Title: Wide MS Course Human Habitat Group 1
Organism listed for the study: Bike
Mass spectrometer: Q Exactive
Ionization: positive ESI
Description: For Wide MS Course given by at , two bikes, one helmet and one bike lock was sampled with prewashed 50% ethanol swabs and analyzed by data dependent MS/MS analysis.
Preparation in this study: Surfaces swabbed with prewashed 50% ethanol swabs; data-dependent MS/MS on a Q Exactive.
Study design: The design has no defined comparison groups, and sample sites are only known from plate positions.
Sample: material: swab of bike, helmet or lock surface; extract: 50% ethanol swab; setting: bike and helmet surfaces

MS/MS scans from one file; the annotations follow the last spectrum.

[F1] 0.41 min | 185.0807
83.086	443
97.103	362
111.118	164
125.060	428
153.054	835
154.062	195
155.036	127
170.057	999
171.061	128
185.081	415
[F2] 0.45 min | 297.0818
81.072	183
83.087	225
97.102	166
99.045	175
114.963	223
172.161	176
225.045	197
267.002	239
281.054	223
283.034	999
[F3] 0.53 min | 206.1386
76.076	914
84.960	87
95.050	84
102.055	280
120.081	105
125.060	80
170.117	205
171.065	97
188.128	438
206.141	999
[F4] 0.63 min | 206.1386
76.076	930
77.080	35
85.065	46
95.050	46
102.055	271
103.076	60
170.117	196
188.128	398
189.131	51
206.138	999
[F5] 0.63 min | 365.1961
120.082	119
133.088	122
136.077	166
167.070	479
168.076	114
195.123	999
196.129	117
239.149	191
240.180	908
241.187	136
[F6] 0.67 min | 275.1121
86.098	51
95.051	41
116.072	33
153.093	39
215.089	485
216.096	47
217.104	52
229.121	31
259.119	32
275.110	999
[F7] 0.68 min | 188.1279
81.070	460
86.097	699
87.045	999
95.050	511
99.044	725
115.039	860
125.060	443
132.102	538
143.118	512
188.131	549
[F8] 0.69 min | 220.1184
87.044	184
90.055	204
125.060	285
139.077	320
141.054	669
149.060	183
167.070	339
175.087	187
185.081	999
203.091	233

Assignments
F1 (185.0807): Ion C9H13O4+, likely [M+H]+ of C9H12O4; structure open. Class: Phenols.
Peak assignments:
  185.081: C9H13O4+ precursor
  170.057: C8H10O4+•
  154.062: C8H10O3+•
  153.054: C8H9O3+ (CH4O lost)
  125.060: C7H9O2+ (C2H4O2 lost)
  83.086: C6H11+ (C3H2O4 lost)
F2 (297.0818): Unassigned.
F3 (206.1386): Tentative: Dexpanthenol (C9H19NO4, [M+H]+), CC(C)(CO)C(O)C(=O)NCCCO, or a close isomer.
Peak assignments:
  206.141: C9H20NO4+ precursor
  188.128: C9H18NO3+ (H2O lost)
  170.117: C9H16NO2+ (2 H2O lost)
  102.055: C4H8NO2+ (C5H12O2 lost)
  95.050: C6H7O+ (C3H13NO3 lost)
  76.076: C3H10NO+ (C6H10O3 lost)
F4 (206.1386): Level 2: Dexpanthenol | C9H19NO4 | [M+H]+ | CC(C)(CO)C(O)C(=O)NCCCO Stereochemistry is not determined.
Peak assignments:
  206.138: C9H20NO4+ precursor
  188.128: C9H18NO3+ (H2O lost)
  170.117: C9H16NO2+ (2 H2O lost)
  103.076: C5H11O2+ from *C(O)C(C)(C)CO
  102.055: C4H8NO2+ from *C(=O)NCCCO
  95.050: C6H7O+ (C3H13NO3 lost)
  85.065: C5H9O+ (C4H11NO3 lost)
  76.076: C3H10NO+ (C6H10O3 lost)
F5 (365.1961): Unknown.
F6 (275.1121): Unknown.
F7 (188.1279): Not annotated.
F8 (220.1184): Ion formula C9H18NO5+; adduct and structure open.
Peak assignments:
  203.091: C9H15O5+ (NH3 lost)
  185.081: C9H13O4+ (H2O + NH3 lost)
  167.070: C9H11O3+ (2 H2O + NH3 lost)
  149.060: C9H9O2+ (H9NO3 lost)
  141.054: C7H9O3+ (C2H9NO2 lost)
  125.060: C7H9O2+ (C2H9NO3 lost)
  87.044: C4H7O2+ (C5H11NO3 lost)
